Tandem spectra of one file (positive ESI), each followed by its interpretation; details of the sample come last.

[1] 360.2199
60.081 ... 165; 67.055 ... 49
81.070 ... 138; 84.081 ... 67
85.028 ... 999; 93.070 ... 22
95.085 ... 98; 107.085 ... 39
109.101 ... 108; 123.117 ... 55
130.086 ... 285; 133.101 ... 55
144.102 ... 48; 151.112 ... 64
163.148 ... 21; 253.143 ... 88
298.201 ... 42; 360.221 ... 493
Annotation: Tentative composition C18H34NO4S+. tR 4.5 min.
Assigned peaks: 60.081 = C3H10N+; 67.055 = C5H7+; 81.070 = C6H9+; 84.081 = C5H10N+; 85.028 = C4H5O2+; 95.085 = C7H11+; 109.101 = C8H13+; 123.117 = C9H15+; 130.086 = C6H12NO2+; 133.101 = C10H13+; 144.102 = C7H14NO2+; 151.112 = C10H15O+; 253.143 = C14H21O4+; 298.201 = C16H28NO4+ (C2H6S lost); 360.221 = C18H34NO4S+ precursor

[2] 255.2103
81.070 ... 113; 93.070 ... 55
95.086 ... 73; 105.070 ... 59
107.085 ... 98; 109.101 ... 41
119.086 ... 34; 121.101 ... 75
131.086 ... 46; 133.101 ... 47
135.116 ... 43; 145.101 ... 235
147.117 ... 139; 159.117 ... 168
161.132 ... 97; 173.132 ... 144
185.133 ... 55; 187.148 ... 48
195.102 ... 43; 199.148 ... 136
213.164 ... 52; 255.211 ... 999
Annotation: Composition C19H27+; not identified further. Likely class: Steroids and steroid derivatives. tR 4.5 min.
Ranked candidates for C19H30O2 [M+H-2H2O]+: 10% CC12C=CCC1C1C(O)CC3CC(O)CCC3(C)C1CC2; 90% something else
Assigned peaks: 81.070 = C6H9+; 93.070 = C7H9+; 95.086 = C7H11+; 105.070 = C8H9+; 107.085 = C8H11+; 109.101 = C8H13+; 119.086 = C9H11+; 121.101 = C9H13+; 131.086 = C10H11+; 133.101 = C10H13+; 135.116 = C10H15+; 145.101 = C11H13+; 147.117 = C11H15+; 159.117 = C12H15+ (C7H12 lost); 161.132 = C12H17+ (C7H10 lost); 173.132 = C13H17+ (C6H10 lost); 185.133 = C14H17+ (C5H10 lost); 187.148 = C14H19+ (C5H8 lost); 199.148 = C15H19+ (C4H8 lost); 213.164 = C16H21+ (C3H6 lost); 255.211 = C19H27+ precursor

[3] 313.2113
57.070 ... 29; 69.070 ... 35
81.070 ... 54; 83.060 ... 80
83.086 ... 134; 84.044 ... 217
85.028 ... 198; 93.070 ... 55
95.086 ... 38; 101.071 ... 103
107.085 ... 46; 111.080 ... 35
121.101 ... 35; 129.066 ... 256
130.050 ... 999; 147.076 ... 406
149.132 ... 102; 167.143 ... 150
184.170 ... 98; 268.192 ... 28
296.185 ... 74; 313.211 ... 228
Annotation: Composition C16H29N2O4+; not identified further. Likely class: Carboxylic acids and derivatives. tR 4.6 min.
Assigned peaks: 81.070 = C6H9+; 83.060 = C4H7N2+; 83.086 = C6H11+; 84.044 = C4H6NO+; 85.028 = C4H5O2+; 93.070 = C7H9+; 101.071 = C4H9N2O+; 107.085 = C8H11+; 129.066 = C5H9N2O2+; 130.050 = C5H8NO3+; 147.076 = C5H11N2O3+; 149.132 = C11H17+; 167.143 = C11H19O+; 184.170 = C11H22NO+; 296.185 = C16H26NO4+ (NH3 lost); 313.211 = C16H29N2O4+ precursor

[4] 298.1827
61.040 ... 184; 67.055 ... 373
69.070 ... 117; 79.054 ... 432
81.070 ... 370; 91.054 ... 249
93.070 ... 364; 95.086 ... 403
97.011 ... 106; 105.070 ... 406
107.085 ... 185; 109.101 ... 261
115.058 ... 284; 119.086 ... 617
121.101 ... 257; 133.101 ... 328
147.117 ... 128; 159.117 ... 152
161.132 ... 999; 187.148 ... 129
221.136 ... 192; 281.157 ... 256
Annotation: Precursor ion composition C16H28NO2S+; no structure assigned. tR 4.6 min.
Assigned peaks: 67.055 = C5H7+; 69.070 = C5H9+; 79.054 = C6H7+; 81.070 = C6H9+; 91.054 = C7H7+; 93.070 = C7H9+; 95.086 = C7H11+; 97.011 = C5H5S+; 105.070 = C8H9+; 107.085 = C8H11+; 109.101 = C8H13+; 115.058 = C6H11S+; 119.086 = C9H11+; 121.101 = C9H13+; 133.101 = C10H13+; 147.117 = C11H15+; 159.117 = C12H15+; 161.132 = C12H17+; 187.148 = C14H19+; 281.157 = C16H25O2S+ (NH3 lost)

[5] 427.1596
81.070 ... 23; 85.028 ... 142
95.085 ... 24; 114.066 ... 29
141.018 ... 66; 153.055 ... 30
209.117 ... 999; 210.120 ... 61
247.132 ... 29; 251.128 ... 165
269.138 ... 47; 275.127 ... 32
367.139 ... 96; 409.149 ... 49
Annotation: Composition C20H27O10+; not identified further. tR 4.6 min.
Assigned peaks: 85.028 = C4H5O2+; 141.018 = C6H5O4+; 209.117 = C12H17O3+; 251.128 = C14H19O4+; 269.138 = C14H21O5+; 367.139 = C18H23O8+ (C2H4O2 lost); 409.149 = C20H25O9+ (H2O lost)

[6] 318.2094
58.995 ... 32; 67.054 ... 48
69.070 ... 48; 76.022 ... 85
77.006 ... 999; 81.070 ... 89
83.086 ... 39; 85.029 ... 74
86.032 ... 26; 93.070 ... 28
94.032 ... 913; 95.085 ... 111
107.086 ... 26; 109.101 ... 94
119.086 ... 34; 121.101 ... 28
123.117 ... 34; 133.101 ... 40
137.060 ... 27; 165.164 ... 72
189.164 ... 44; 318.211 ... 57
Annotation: Composition C16H32NO3S+; not identified further. tR 4.6 min.
Assigned peaks: 67.054 = C5H7+; 69.070 = C5H9+; 76.022 = C2H6NS+; 77.006 = C2H5OS+; 81.070 = C6H9+; 85.029 = C4H5O2+; 94.032 = C2H8NOS+; 95.085 = C7H11+; 109.101 = C8H13+; 133.101 = C10H13+; 165.164 = C12H21+; 189.164 = C14H21+; 318.211 = C16H32NO3S+ precursor

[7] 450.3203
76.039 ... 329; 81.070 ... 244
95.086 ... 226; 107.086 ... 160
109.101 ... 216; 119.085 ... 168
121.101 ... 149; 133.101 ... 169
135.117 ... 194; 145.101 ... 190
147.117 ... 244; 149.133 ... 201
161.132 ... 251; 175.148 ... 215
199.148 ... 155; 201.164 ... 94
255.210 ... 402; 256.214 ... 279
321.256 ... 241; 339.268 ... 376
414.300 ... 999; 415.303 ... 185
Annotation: [M+H]+ of C26H43NO5: glycodeoxycholic acid, CC(CCC(=O)NCC(=O)O)C1CCC2C3CCC4CC(O)CCC4(C)C3CC(O)C12C, or an isomer much like it. Likely class: Steroids and steroid derivatives. tR 4.6 min.
Ranked candidates for C26H43NO5 [M+H]+: 46% glycodeoxycholic acid, CC(CCC(=O)NCC(=O)O)C1CCC2C3CCC4CC(O)CCC4(C)C3CC(O)C12C; 12% Glycoursodeoxycholic acid, CC(CCC(=O)NCC(=O)O)C1CCC2C3C(O)CC4CC(O)CCC4(C)C3CCC12C; 3% Glycohyodeoxycholic acid, CC(CCC(=O)NCC(=O)O)C1CCC2C3CC(O)C4CC(O)CCC4(C)C3CCC12C; 39% something else
Assigned peaks: 76.039 = C2H6NO2+; 81.070 = C6H9+; 95.086 = C7H11+; 107.086 = C8H11+; 109.101 = C8H13+; 119.085 = C9H11+; 121.101 = C9H13+; 133.101 = C10H13+; 135.117 = C10H15+; 145.101 = C11H13+; 147.117 = C11H15+; 149.133 = C11H17+; 161.132 = C12H17+; 175.148 = C13H19+; 199.148 = C15H19+; 201.164 = C15H21+; 255.210 = C19H27+; 321.256 = C24H33+; 339.268 = C24H35O+; 414.300 = C26H40NO3+ (2 H2O lost)

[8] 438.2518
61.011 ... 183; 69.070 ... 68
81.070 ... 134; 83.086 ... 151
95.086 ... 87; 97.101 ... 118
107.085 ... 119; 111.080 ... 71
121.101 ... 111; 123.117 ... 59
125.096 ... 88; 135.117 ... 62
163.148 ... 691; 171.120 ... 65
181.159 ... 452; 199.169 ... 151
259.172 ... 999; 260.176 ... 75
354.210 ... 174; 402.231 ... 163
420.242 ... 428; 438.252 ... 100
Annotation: C20H40NO7S+ fits the precursor and fragments; [M+H]+ of C20H39NO7S. Structure not assigned. tR 4.6 min.
Assigned peaks: 61.011 = C2H5S+; 69.070 = C5H9+; 81.070 = C6H9+; 83.086 = C6H11+; 95.086 = C7H11+; 97.101 = C7H13+; 107.085 = C8H11+; 111.080 = C7H11O+; 121.101 = C9H13+; 123.117 = C9H15+; 125.096 = C8H13O+; 135.117 = C10H15+; 163.148 = C12H19+; 171.120 = C10H19S+; 181.159 = C12H21O+; 199.169 = C12H23O2+; 259.172 = C14H27O2S+; 354.210 = C19H32NO3S+ (CH8O4 lost); 402.231 = C20H36NO5S+ (2 H2O lost); 420.242 = C20H38NO6S+ (H2O lost); 438.252 = C20H40NO7S+ precursor

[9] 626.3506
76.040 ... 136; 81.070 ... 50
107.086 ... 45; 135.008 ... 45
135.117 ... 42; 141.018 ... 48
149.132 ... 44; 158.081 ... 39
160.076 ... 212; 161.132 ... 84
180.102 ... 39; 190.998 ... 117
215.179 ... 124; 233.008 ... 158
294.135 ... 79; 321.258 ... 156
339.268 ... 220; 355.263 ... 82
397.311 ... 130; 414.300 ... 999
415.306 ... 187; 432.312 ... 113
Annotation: Likely formula C32H51NO11 ([M+H]+, ion C32H52NO11+). Likely class: Steroids and steroid derivatives. tR 4.6 min.
Ranked candidates for C32H51NO11 [M+H]+: 17% Glycochenodeoxycholic acid 3-glucuronide, CC(CCC(=O)NCC(=O)O)C1CCC2C3C(O)CC4CC(OC5OC(C(=O)O)C(O)C(O)C5O)CCC4(C)C3CCC12C; 12% CC(CCC(=O)NCC(=O)O)C1CCC2C3CCC4CC(OC5OC(C(=O)O)C(O)C(O)C5O)CCC4(C)C3CC(O)C12C (in silico); 71% something else
Assigned peaks: 76.040 = C2H6NO2+; 81.070 = C6H9+; 107.086 = C8H11+; 135.117 = C10H15+; 141.018 = C6H5O4+; 149.132 = C11H17+; 160.076 = C10H10NO+; 161.132 = C12H17+; 215.179 = C16H23+; 321.258 = C24H33+; 339.268 = C24H35O+; 355.263 = C24H35O2+; 397.311 = C27H41O2+; 414.300 = C26H40NO3+; 432.312 = C26H42NO4+

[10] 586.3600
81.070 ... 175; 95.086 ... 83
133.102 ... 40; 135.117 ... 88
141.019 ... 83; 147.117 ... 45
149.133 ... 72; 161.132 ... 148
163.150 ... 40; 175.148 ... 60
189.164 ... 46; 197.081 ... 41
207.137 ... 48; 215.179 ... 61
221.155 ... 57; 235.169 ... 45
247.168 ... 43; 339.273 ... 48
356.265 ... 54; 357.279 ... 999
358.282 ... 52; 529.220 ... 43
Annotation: Likely formula C30H48O10 ([M+NH4]+, ion C30H52NO10+). tR 4.6 min.
Ranked candidates for C30H48O10 [M+NH4]+: 14% CC(CCC(=O)O)C1CCC2C3C(O)CC4CC(OC5OC(C(=O)O)C(O)C(O)C5O)CCC4(C)C3CCC12C; 11% chenodeoxycholoyl-24-O-(beta-glucuronate), CC(CCC(=O)OC1OC(C(=O)O)C(O)C(O)C1O)C1CCC2C3C(O)CC4CC(O)CCC4(C)C3CCC12C; 6% hyodeoxycholate 6-O-(beta-glucuronate), CC(CCC(=O)O)C1CCC2C3CC(OC4OC(C(=O)O)C(O)C(O)C4O)C4CC(O)CCC4(C)C3CCC12C; 5% deoxycholic acid 3-glucuronide, CC(CCC(=O)O)C1CCC2C3CCC4CC(OC5OC(C(=O)O)C(O)C(O)C5O)CCC4(C)C3CC(O)C12C; 64% something else
Assigned peaks: 81.070 = C6H9+; 95.086 = C7H11+; 133.102 = C10H13+; 135.117 = C10H15+; 141.019 = C6H5O4+; 147.117 = C11H15+; 149.133 = C11H17+; 161.132 = C12H17+; 175.148 = C13H19+; 189.164 = C14H21+; 197.081 = C10H13O4+; 207.137 = C13H19O2+; 215.179 = C16H23+; 235.169 = C15H23O2+; 247.168 = C16H23O2+; 357.279 = C24H37O2+

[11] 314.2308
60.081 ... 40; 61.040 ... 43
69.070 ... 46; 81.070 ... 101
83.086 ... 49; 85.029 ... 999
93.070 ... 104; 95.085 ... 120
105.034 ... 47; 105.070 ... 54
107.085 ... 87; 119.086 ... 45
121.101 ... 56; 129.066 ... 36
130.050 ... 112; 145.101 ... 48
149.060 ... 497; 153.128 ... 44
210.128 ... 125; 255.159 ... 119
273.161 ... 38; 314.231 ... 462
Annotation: Fragments are those of a acylcarnitine. Mass fits CAR 10:1, C17H31NO4, as [M+H]+. tR 4.6 min.
Assigned peaks: 60.081 = C3H10N+; 69.070 = C5H9+; 81.070 = C6H9+; 83.086 = C6H11+; 85.029 = C4H5O2+; 93.070 = C7H9+; 95.085 = C7H11+; 105.034 = C7H5O+; 105.070 = C8H9+; 107.085 = C8H11+; 119.086 = C9H11+; 121.101 = C9H13+; 130.050 = C5H8NO3+; 145.101 = C11H13+; 149.060 = C9H9O2+; 153.128 = C10H17O+; 255.159 = C14H23O4+ (C3H9N lost); 314.231 = C17H32NO4+ precursor

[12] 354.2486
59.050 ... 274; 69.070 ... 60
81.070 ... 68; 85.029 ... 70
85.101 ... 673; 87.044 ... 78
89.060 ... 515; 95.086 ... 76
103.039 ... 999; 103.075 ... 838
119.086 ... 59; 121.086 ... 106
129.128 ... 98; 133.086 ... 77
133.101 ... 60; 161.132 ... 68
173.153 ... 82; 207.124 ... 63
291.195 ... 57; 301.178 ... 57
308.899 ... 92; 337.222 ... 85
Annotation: Likely formula C16H32O7 ([M+NH4]+, ion C16H36NO7+). Likely class: Carboxylic acids and derivatives. tR 4.6 min.
Ranked candidates for C16H32O7 [M+NH4]+: 43% 2-[2-[2-[2-(2-hexoxyethoxy)ethoxy]ethoxy]ethoxy]acetic acid, CCCCCCOCCOCCOCCOCCOCC(=O)O; 57% something else
Assigned peaks: 59.050 = C3H7O+; 69.070 = C5H9+; 81.070 = C6H9+; 85.029 = C4H5O2+; 85.101 = C6H13+; 87.044 = C4H7O2+; 89.060 = C4H9O2+; 95.086 = C7H11+; 103.039 = C4H7O3+; 103.075 = C5H11O2+; 119.086 = C9H11+; 121.086 = C5H13O3+; 129.128 = C8H17O+; 133.086 = C6H13O3+; 133.101 = C10H13+; 161.132 = C12H17+; 173.153 = C10H21O2+; 207.124 = C9H19O5+; 337.222 = C16H33O7+ (NH3 lost)

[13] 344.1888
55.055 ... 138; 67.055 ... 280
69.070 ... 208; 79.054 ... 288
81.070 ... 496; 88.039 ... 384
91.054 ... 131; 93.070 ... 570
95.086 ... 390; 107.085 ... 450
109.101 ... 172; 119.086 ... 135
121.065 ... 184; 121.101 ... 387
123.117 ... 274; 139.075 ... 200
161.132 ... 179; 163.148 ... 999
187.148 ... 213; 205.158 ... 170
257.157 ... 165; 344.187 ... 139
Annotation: Tentative composition C17H30NO4S+. tR 4.7 min.
Assigned peaks: 55.055 = C4H7+; 67.055 = C5H7+; 69.070 = C5H9+; 79.054 = C6H7+; 81.070 = C6H9+; 88.039 = C3H6NO2+; 91.054 = C7H7+; 93.070 = C7H9+; 95.086 = C7H11+; 107.085 = C8H11+; 109.101 = C8H13+; 119.086 = C9H11+; 121.065 = C8H9O+; 121.101 = C9H13+; 123.117 = C9H15+; 139.075 = C8H11O2+; 161.132 = C12H17+; 163.148 = C12H19+; 187.148 = C14H19+; 205.158 = C14H21O+; 257.157 = C14H25O2S+ (C3H5NO2 lost); 344.187 = C17H30NO4S+ precursor

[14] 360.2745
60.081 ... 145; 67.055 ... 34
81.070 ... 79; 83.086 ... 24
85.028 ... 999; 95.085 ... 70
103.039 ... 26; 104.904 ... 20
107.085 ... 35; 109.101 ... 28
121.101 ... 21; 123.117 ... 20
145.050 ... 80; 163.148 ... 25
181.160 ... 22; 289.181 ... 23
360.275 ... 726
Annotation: Level 3: CAR 12:0;O | C19H37NO5 | [M+H]+. Only the carbons, unsaturation and extra oxygens of the chain are known. tR 4.7 min.
Assigned peaks: 60.081 = C3H10N+; 81.070 = C6H9+; 85.028 = C4H5O2+; 95.085 = C7H11+; 145.050 = C6H9O4+; 360.275 = C19H38NO5+ precursor

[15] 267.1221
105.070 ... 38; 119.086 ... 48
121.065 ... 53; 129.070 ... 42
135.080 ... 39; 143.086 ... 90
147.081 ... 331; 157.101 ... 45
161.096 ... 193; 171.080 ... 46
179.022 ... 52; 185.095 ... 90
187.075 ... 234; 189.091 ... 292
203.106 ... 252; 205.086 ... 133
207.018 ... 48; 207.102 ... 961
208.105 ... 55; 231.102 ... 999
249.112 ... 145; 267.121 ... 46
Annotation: Composition C14H19O5+; not identified further. tR 4.7 min.
Assigned peaks: 119.086 = C9H11+; 121.065 = C8H9O+; 129.070 = C10H9+; 143.086 = C11H11+; 147.081 = C10H11O+; 157.101 = C12H13+; 161.096 = C11H13O+; 171.080 = C12H11O+ (C2H8O4 lost); 185.095 = C13H13O+ (CH6O4 lost); 187.075 = C12H11O2+ (C2H8O3 lost); 189.091 = C12H13O2+ (C2H6O3 lost); 203.106 = C13H15O2+ (CH2O2 + H2O lost); 205.086 = C12H13O3+ (C2H6O2 lost); 207.102 = C12H15O3+ (C2H4O2 lost); 231.102 = C14H15O3+ (2 H2O lost); 249.112 = C14H17O4+ (H2O lost); 267.121 = C14H19O5+ precursor

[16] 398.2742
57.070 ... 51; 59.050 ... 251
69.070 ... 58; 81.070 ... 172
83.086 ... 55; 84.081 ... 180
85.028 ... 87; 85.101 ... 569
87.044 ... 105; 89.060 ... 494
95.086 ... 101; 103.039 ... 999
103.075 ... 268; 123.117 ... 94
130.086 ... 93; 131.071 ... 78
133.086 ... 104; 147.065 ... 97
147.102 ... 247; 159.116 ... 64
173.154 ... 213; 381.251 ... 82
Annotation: Likely formula C18H36O8 ([M+NH4]+, ion C18H40NO8+). tR 4.7 min.
Ranked candidates for C18H36O8 [M+NH4]+: 42% CCCCCCOCCOCCOCCOCCOCCOCC(=O)O; 58% something else
Assigned peaks: 57.070 = C4H9+; 59.050 = C3H7O+; 69.070 = C5H9+; 81.070 = C6H9+; 83.086 = C6H11+; 85.028 = C4H5O2+; 85.101 = C6H13+; 87.044 = C4H7O2+; 89.060 = C4H9O2+; 95.086 = C7H11+; 103.039 = C4H7O3+; 103.075 = C5H11O2+; 123.117 = C9H15+; 131.071 = C6H11O3+; 133.086 = C6H13O3+; 147.065 = C6H11O4+; 147.102 = C7H15O3+; 159.116 = C12H15+; 173.154 = C10H21O2+

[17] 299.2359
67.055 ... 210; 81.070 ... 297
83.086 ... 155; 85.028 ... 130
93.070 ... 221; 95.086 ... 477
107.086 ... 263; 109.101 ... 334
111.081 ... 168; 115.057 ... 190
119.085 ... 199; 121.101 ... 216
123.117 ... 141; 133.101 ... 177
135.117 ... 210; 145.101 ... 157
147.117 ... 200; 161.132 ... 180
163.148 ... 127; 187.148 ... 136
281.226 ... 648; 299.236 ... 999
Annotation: Composition C21H31O+; not identified further. tR 4.7 min.
Assigned peaks: 67.055 = C5H7+; 81.070 = C6H9+; 83.086 = C6H11+; 93.070 = C7H9+; 95.086 = C7H11+; 107.086 = C8H11+; 109.101 = C8H13+; 111.081 = C7H11O+; 119.085 = C9H11+; 121.101 = C9H13+; 123.117 = C9H15+; 133.101 = C10H13+; 135.117 = C10H15+; 145.101 = C11H13+; 147.117 = C11H15+; 161.132 = C12H17+; 163.148 = C12H19+; 187.148 = C14H19+; 281.226 = C21H29+ (H2O lost); 299.236 = C21H31O+ precursor

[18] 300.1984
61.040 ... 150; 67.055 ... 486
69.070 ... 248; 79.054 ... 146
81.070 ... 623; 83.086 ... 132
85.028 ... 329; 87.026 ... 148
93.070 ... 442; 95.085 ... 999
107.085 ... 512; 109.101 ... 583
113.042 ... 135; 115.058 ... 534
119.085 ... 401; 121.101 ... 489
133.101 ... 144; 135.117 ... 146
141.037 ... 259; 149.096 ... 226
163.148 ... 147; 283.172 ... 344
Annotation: Tentative composition C16H30NO2S+. tR 4.7 min.
Assigned peaks: 67.055 = C5H7+; 69.070 = C5H9+; 79.054 = C6H7+; 81.070 = C6H9+; 83.086 = C6H11+; 85.028 = C4H5O2+; 87.026 = C4H7S+; 93.070 = C7H9+; 95.085 = C7H11+; 107.085 = C8H11+; 109.101 = C8H13+; 113.042 = C6H9S+; 115.058 = C6H11S+; 119.085 = C9H11+; 121.101 = C9H13+; 133.101 = C10H13+; 135.117 = C10H15+; 141.037 = C7H9OS+; 149.096 = C10H13O+; 163.148 = C12H19+; 283.172 = C16H27O2S+ (NH3 lost)

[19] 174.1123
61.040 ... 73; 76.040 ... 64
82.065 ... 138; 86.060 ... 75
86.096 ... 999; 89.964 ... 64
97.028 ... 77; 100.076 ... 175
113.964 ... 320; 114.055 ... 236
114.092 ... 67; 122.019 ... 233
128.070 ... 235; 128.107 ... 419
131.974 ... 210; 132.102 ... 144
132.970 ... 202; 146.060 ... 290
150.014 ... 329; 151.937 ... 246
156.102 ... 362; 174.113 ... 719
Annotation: Likely formula C8H15NO3 ([M+H]+, ion C8H16NO3+). tR 4.7 min.
Assigned peaks: 76.040 = C2H6NO2+ (C6H10O lost); 82.065 = C5H8N+ (C3H8O3 lost); 86.060 = C4H8NO+ (C4H8O2 lost); 86.096 = C5H12N+ (C3H4O3 lost); 97.028 = C5H5O2+ (C3H11NO lost); 100.076 = C5H10NO+ (C3H6O2 lost); 114.055 = C5H8NO2+ (C3H8O lost); 114.092 = C6H12NO+ (C2H4O2 lost); 128.070 = C6H10NO2+ (C2H6O lost); 128.107 = C7H14NO+ (CH2O2 lost); 132.102 = C6H14NO2+ (C2H2O lost); 156.102 = C8H14NO2+ (H2O lost); 174.113 = C8H16NO3+ precursor

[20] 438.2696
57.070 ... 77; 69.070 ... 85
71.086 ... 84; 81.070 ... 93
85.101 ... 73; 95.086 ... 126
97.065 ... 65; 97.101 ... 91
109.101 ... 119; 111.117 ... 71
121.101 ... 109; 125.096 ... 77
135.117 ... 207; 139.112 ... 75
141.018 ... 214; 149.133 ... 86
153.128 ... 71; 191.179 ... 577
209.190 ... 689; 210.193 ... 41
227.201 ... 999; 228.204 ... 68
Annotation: Likely formula C20H36O9 ([M+NH4]+, ion C20H40NO9+). tR 4.8 min.
Assigned peaks: 57.070 = C4H9+; 69.070 = C5H9+; 71.086 = C5H11+; 81.070 = C6H9+; 85.101 = C6H13+; 95.086 = C7H11+; 97.065 = C6H9O+; 97.101 = C7H13+; 109.101 = C8H13+; 111.117 = C8H15+; 121.101 = C9H13+; 125.096 = C8H13O+; 135.117 = C10H15+; 139.112 = C9H15O+; 141.018 = C6H5O4+; 149.133 = C11H17+; 153.128 = C10H17O+; 191.179 = C14H23+; 209.190 = C14H25O+; 227.201 = C14H27O2+

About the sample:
Species: Homo sapiens
MS platform: Q Exactive
Preparation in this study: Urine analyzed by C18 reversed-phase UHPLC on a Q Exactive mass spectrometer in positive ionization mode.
Sample: method: C18 RP-UHPLC positive mode, Q Exactive; material: urine; clinical group: type 1 diabetes
Title: SEED Grants - - Urine
